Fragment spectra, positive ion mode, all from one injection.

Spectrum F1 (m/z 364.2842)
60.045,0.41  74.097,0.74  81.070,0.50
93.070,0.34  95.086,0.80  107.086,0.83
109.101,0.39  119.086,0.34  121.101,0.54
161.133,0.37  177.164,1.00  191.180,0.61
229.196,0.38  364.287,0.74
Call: The ion is C22H38NO3+. Confidence 1.00. It comes off at 6.7 min.
Peak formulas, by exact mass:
364.287 C22H38NO3+ (precursor)
229.196 C17H25+
191.180 C14H23+
177.164 C13H21+
161.133 C12H17+
119.086 C9H11+
109.101 C8H13+
107.086 C8H11+
95.086 C7H11+
93.070 C7H9+
81.070 C6H9+
74.097 C4H12N+
60.045 C2H6NO+

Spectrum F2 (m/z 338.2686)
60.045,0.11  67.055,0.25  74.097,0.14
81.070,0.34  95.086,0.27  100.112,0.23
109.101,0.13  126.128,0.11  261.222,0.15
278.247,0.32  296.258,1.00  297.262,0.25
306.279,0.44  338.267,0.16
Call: The ion is C20H36NO3+. Confidence 0.98. It comes off at 6.7 min.
Peak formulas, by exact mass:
338.267 C20H36NO3+ (precursor)
296.258 C18H34NO2+ loss of C2H2O
278.247 C18H32NO+ loss of C2H4O2
261.222 C18H29O+ loss of C2H7NO2
126.128 C8H16N+
109.101 C8H13+
100.112 C6H14N+
95.086 C7H11+
81.070 C6H9+
74.097 C4H12N+
67.055 C5H7+
60.045 C2H6NO+

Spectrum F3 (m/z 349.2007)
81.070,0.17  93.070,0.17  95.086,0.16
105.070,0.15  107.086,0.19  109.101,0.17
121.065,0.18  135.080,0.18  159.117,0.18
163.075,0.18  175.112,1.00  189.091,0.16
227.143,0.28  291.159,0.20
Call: Ion C20H29O5+, likely [M+H]+ of C20H28O5; structure open. Confidence 0.92. It comes off at 6.7 min.
Peak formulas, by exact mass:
291.159 C17H23O4+ loss of C3H6O
227.143 C16H19O+
189.091 C12H13O2+
175.112 C12H15O+
163.075 C10H11O2+
135.080 C9H11O+
121.065 C8H9O+
109.101 C8H13+
107.086 C8H11+
105.070 C8H9+
95.086 C7H11+
93.070 C7H9+
81.070 C6H9+

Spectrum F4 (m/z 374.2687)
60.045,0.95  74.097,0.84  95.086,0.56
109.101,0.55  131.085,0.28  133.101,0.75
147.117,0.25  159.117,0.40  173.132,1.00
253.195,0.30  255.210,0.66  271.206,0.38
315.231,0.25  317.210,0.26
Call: Ion C23H36NO3+, likely [M+H]+ of C23H35NO3; structure open. Confidence 0.90. It comes off at 6.7 min.
Peak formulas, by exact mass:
271.206 C19H27O+
255.210 C19H27+
253.195 C19H25+
109.101 C8H13+
95.086 C7H11+
74.097 C4H12N+
60.045 C2H6NO+

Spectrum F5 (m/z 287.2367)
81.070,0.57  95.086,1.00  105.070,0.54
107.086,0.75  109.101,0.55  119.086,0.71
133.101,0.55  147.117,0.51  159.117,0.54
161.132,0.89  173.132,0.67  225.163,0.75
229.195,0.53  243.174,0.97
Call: The ion is C20H31O+. Confidence 1.00. It comes off at 6.7 min.
Peak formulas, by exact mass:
243.174 C17H23O+ loss of C3H8
229.195 C17H25+ loss of C3H6O
225.163 C17H21+ loss of C3H10O
161.132 C12H17+
119.086 C9H11+
109.101 C8H13+
107.086 C8H11+
105.070 C8H9+
95.086 C7H11+
81.070 C6H9+

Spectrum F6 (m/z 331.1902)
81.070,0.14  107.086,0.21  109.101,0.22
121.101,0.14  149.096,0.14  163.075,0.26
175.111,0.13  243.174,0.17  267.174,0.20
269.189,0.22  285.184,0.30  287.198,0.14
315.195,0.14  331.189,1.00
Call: The ion is C20H27O4+. Confidence 0.99. It comes off at 6.7 min.
Peak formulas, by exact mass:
331.189 C20H27O4+ (precursor)
285.184 C19H25O2+ loss of CH2O2
267.174 C19H23O+ loss of CH2O2 + H2O
243.174 C17H23O+ loss of C3H4O3
175.111 C12H15O+
163.075 C10H11O2+
149.096 C10H13O+
109.101 C8H13+
107.086 C8H11+
81.070 C6H9+

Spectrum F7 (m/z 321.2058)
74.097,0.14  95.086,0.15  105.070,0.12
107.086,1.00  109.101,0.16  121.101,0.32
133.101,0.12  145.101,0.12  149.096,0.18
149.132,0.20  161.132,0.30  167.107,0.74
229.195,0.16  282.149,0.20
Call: Ion C19H29O4+, likely [M+H]+ of C19H28O4; structure open. Confidence 0.83. It comes off at 6.7 min.
Peak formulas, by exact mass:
229.195 C17H25+ loss of C2H4O4
167.107 C10H15O2+
161.132 C12H17+
149.132 C11H17+
149.096 C10H13O+
109.101 C8H13+
107.086 C8H11+
105.070 C8H9+
95.086 C7H11+

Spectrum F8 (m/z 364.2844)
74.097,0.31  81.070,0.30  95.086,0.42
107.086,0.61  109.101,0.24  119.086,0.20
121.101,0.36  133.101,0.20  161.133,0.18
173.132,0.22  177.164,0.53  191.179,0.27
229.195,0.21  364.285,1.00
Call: The ion is C22H38NO3+. Confidence 1.00. It comes off at 6.8 min.
Peak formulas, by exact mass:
364.285 C22H38NO3+ (precursor)
229.195 C17H25+
191.179 C14H23+
177.164 C13H21+
161.133 C12H17+
119.086 C9H11+
109.101 C8H13+
107.086 C8H11+
95.086 C7H11+
81.070 C6H9+
74.097 C4H12N+

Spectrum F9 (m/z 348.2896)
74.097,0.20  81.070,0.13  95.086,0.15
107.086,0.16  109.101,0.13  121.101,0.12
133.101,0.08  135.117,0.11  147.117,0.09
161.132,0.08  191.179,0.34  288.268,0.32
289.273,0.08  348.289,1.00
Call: The ion is C22H38NO2+. Confidence 0.96. It comes off at 6.8 min.
Peak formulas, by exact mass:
348.289 C22H38NO2+ (precursor)
288.268 C20H34N+ loss of C2H4O2
191.179 C14H23+
161.132 C12H17+
109.101 C8H13+
107.086 C8H11+
95.086 C7H11+
81.070 C6H9+
74.097 C4H12N+

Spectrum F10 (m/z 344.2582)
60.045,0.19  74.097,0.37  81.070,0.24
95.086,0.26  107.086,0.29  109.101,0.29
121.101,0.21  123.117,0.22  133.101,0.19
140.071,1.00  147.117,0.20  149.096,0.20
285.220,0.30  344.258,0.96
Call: The ion is C22H34NO2+. Confidence 0.99. It comes off at 6.8 min.
Peak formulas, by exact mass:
344.258 C22H34NO2+ (precursor)
149.096 C10H13O+
140.071 C7H10NO2+
109.101 C8H13+
107.086 C8H11+
95.086 C7H11+
81.070 C6H9+
74.097 C4H12N+
60.045 C2H6NO+

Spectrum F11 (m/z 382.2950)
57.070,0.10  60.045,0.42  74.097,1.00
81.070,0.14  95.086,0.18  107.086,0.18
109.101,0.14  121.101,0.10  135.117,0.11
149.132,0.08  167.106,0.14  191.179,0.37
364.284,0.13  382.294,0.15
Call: The ion is C22H40NO4+. Confidence 1.00. It comes off at 6.8 min.
Peak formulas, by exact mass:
382.294 C22H40NO4+ (precursor)
364.284 C22H38NO3+ loss of H2O
191.179 C14H23+
167.106 C10H15O2+
149.132 C11H17+
109.101 C8H13+
107.086 C8H11+
95.086 C7H11+
81.070 C6H9+
74.097 C4H12N+
60.045 C2H6NO+
57.070 C4H9+

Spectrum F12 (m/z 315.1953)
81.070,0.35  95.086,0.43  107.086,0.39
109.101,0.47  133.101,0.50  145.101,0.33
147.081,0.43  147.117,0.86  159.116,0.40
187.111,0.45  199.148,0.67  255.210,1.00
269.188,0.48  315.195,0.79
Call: The ion is C20H27O3+. Confidence 0.99. It comes off at 6.9 min.
Peak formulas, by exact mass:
315.195 C20H27O3+ (precursor)
199.148 C15H19+
187.111 C13H15O+
147.081 C10H11O+
109.101 C8H13+
107.086 C8H11+
95.086 C7H11+
81.070 C6H9+

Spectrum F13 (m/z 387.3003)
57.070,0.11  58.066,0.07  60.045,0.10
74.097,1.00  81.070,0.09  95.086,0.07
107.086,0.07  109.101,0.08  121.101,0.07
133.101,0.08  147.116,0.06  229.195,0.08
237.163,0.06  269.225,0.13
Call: The ion is C24H39N2O2+. Another ion of the same compound would help confirm this. Confidence 0.97. It comes off at 6.9 min.
Peak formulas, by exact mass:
269.225 C20H29+
229.195 C17H25+
109.101 C8H13+
107.086 C8H11+
95.086 C7H11+
81.070 C6H9+
74.097 C4H12N+
60.045 C2H6NO+
58.066 C3H8N+
57.070 C4H9+

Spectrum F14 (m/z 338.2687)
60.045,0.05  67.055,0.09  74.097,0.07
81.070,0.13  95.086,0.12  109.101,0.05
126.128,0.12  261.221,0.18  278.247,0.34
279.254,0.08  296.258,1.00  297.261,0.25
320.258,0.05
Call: The ion is C20H36NO3+. Confidence 0.99. It comes off at 6.9 min.
Chance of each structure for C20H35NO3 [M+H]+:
25% 2-acetamidooctadeca-9,12-dienoic acid, CCCCCC=CCC=CCCCCCCC(NC(C)=O)C(=O)O
12% [(2S,3R,11E)-2-acetamidohexadeca-11,15-dien-3-yl] acetate, C=CCCC=CCCCCCCCC(OC(C)=O)C(C)NC(C)=O
3% CC(=O)NCCCCCC=CCC=CCCCCCCCC(=O)O (in silico)
60% not listed
Peak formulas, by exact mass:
320.258 C20H34NO2+ loss of H2O
296.258 C18H34NO2+ loss of C2H2O
278.247 C18H32NO+ loss of C2H4O2
261.221 C18H29O+ loss of C2H7NO2
126.128 C8H16N+
109.101 C8H13+
95.086 C7H11+
81.070 C6H9+
74.097 C4H12N+
67.055 C5H7+
60.045 C2H6NO+

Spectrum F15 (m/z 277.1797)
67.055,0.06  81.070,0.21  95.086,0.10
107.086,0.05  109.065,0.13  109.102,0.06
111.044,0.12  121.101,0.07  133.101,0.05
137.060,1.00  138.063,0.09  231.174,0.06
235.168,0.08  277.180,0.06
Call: The ion is C17H25O3+. Confidence 1.00. It comes off at 6.9 min.
Peak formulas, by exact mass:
277.180 C17H25O3+ (precursor)
235.168 C15H23O2+ loss of C2H2O
231.174 C16H23O+ loss of CH2O2
137.060 C8H9O2+
111.044 C6H7O2+
109.102 C8H13+
109.065 C7H9O+
107.086 C8H11+
95.086 C7H11+
81.070 C6H9+
67.055 C5H7+

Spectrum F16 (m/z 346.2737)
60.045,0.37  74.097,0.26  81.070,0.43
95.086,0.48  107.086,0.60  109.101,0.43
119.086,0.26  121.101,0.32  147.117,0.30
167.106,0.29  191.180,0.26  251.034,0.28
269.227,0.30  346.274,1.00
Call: The ion is C22H36NO2+. Class: Prenol lipids. Confidence 0.99. It comes off at 6.9 min.
Peak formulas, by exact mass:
346.274 C22H36NO2+ (precursor)
269.227 C20H29+ loss of C2H7NO2
191.180 C14H23+
167.106 C10H15O2+
119.086 C9H11+
109.101 C8H13+
107.086 C8H11+
95.086 C7H11+
81.070 C6H9+
74.097 C4H12N+
60.045 C2H6NO+

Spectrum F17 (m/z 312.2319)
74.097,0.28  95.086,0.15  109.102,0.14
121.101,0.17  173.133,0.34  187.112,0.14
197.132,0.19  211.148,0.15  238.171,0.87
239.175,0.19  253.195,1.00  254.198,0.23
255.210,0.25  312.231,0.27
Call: The ion is C21H30NO+. May be an in-source fragment. Confidence 0.94. It comes off at 6.9 min.
Peak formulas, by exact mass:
312.231 C21H30NO+ (precursor)
255.210 C19H27+ loss of C2H3NO
253.195 C19H25+ loss of C2H5NO
238.171 C18H22+•
211.148 C16H19+
197.132 C15H17+
187.112 C13H15O+
109.102 C8H13+
95.086 C7H11+
74.097 C4H12N+

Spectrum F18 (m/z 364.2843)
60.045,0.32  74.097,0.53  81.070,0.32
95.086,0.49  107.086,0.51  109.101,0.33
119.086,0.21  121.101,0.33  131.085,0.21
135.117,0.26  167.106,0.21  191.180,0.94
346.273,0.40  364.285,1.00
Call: The ion is C22H38NO3+. Confidence 1.00. It comes off at 6.9 min.
Peak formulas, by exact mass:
364.285 C22H38NO3+ (precursor)
346.273 C22H36NO2+ loss of H2O
191.180 C14H23+
167.106 C10H15O2+
119.086 C9H11+
109.101 C8H13+
107.086 C8H11+
95.086 C7H11+
81.070 C6H9+
74.097 C4H12N+
60.045 C2H6NO+

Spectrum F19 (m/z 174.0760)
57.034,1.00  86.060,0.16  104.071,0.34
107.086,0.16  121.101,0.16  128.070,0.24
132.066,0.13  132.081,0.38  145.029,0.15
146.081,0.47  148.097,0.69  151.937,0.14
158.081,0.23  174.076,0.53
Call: The ion is C7H12NO4+. Confidence 0.98. It comes off at 6.9 min.
Peak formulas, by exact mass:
174.076 C7H12NO4+ (precursor)
146.081 C6H12NO3+ loss of CO
132.066 C5H10NO3+ loss of C2H2O
128.070 C6H10NO2+ loss of CH2O2
104.071 C4H10NO2+ loss of C3H2O2
86.060 C4H8NO+ loss of C3H4O3
57.034 C3H5O+

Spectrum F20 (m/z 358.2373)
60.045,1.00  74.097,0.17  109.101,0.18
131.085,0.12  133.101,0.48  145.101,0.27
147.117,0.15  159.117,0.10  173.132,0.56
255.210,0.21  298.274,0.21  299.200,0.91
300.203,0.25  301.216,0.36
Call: The ion is C22H32NO3+. Class: Prenol lipids. Confidence 0.99. It comes off at 6.9 min.
Peak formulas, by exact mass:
301.216 C20H29O2+ loss of C2H3NO
299.200 C20H27O2+ loss of C2H5NO
255.210 C19H27+
109.101 C8H13+
74.097 C4H12N+
60.045 C2H6NO+

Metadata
Source given for the study: environmental samples
MS platform: Q Exactive HF
Study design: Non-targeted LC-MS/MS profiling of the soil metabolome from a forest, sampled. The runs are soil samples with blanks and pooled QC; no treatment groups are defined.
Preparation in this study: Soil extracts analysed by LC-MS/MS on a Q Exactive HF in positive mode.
Sample: method: positive mode LC-MS/MS, Q Exactive HF; setting: forest; material: forest soil
Data set: Tuebingen Forest Soil Meta-Metabolome
